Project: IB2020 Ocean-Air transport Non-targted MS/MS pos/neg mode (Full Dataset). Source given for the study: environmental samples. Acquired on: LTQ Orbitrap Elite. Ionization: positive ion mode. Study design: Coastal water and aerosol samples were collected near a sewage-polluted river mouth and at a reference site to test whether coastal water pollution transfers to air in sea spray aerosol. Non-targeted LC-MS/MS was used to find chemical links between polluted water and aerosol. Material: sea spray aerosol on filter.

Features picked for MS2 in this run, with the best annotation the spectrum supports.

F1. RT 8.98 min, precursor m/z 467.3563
[59.0465, 17];
[59.0495, 100] C3H7O+;
[81.0696, 10] C6H9+;
[101.0955, 21] C6H13O+;
[111.0800, 10] C7H11O+;
[117.0904, 77] C6H13O2+;
[121.1004, 11] C9H13+;
[137.0585, 11] C8H9O2+;
[137.0954, 10] C9H13O+;
[175.1321, 10] C9H19O3+;
[179.1057, 12] C11H15O2+;
[223.0936, 10];
[229.1407, 13];
[363.2121, 17]
-> Composition C24H51O8+; not identified further. This ion alone may not settle the call.

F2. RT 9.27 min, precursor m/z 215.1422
[131.0850, 1] C10H11+ loss of C5H8O;
[145.1005, 1] C11H13+ loss of C4H6O;
[159.0801, 1] C11H11O+ loss of C4H8;
[159.1163, 1] C12H15+ loss of C3H4O;
[168.0565, 2];
[171.1168, 1] C13H15+ loss of C2H4O;
[173.0956, 2] C12H13O+ loss of C3H6;
[173.1321, 1] C13H17+ loss of C2H2O;
[187.0750, 1];
[187.1114, 1] C13H15O+ loss of C2H4;
[187.1477, 1] C14H19+ loss of CO;
[197.0957, 1];
[197.1321, 1] C15H17+ loss of H2O;
[215.1422, 100] precursor
-> Composition C15H19O+; not identified further.
Candidates for C15H20O2 [M+H-H2O]+, with the chance of each: C=C1C(=O)OC2CC3(C)CCCC(=C)C3CC12: 0.15; none of these: 0.85

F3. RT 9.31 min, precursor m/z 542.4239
[59.0494, 87] C3H7O+;
[83.0851, 7] C6H11+;
[99.0798, 5] C6H11O+;
[101.0955, 37] C6H13O+;
[115.0744, 5] C6H11O2+;
[117.0904, 100] C6H13O2+;
[158.1167, 5] C8H16NO2+;
[159.1372, 12] C9H19O2+;
[175.1325, 20] C9H19O3+;
[233.1730, 6] C12H25O4+;
[527.9916, 4]
-> Likely formula C27H56O9 ([M+NH4]+, ion C27H60NO9+). Class: Organooxygen compounds.
Candidates for C27H56O9 [M+NH4]+, with the chance of each: CCCOC(C)COC(C)COC(C)COC(C)COC(C)COC(C)COC(C)COC(C)CO: 0.21; CC(O)COC(C)COC(C)COC(C)COC(C)COC(C)COC(C)COC(C)COC(C)C (in silico): 0.15; none of these: 0.64

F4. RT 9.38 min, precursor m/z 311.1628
[223.1109, 10] C16H15O+ loss of C4H8O2;
[225.1264, 5] C16H17O+ loss of C4H6O2;
[265.1577, 64] C19H21O+ loss of CH2O2;
[267.1733, 19] C19H23O+ loss of CO2;
[283.1681, 100] C19H23O2+ loss of CO;
[311.1628, 21] precursor
-> Composition C20H23O3+; not identified further.

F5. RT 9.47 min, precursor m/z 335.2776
[57.0701, 8] C4H9+;
[71.0850, 18] C5H11+;
[85.1005, 25] C6H13+;
[89.0591, 100];
[95.0851, 5] C7H11+;
[107.0696, 13] C4H11O3+;
[109.1005, 6] C8H13+;
[133.0852, 56];
[151.0957, 12] C6H15O4+ loss of C12H24O;
[177.1115, 8];
[195.1218, 25] C8H19O5+ loss of C10H20;
[275.1985, 5];
[317.2120, 7];
[317.2490, 9]
-> Likely formula C18H38O5 ([M+H]+, ion C18H39O5+). Class: Organooxygen compounds.
Candidates for C18H38O5 [M+H]+, with the chance of each: 2-[2-[2-(2-decoxyethoxy)ethoxy]ethoxy]ethanol, CCCCCCCCCCOCCOCCOCCOCCO: 0.30; 2-[2-[2-[2-(3-methylnonoxy)ethoxy]ethoxy]ethoxy]ethanol, CCCCCCC(C)CCOCCOCCOCCOCCO: 0.07; 2-[2-[2-[2-(8-methylnonoxy)ethoxy]ethoxy]ethoxy]ethanol, CC(C)CCCCCCCOCCOCCOCCOCCO: 0.06; 2-[2-[2-[2-(7-methylnonoxy)ethoxy]ethoxy]ethoxy]ethanol, CCC(C)CCCCCCOCCOCCOCCOCCO: 0.03; none of these: 0.54
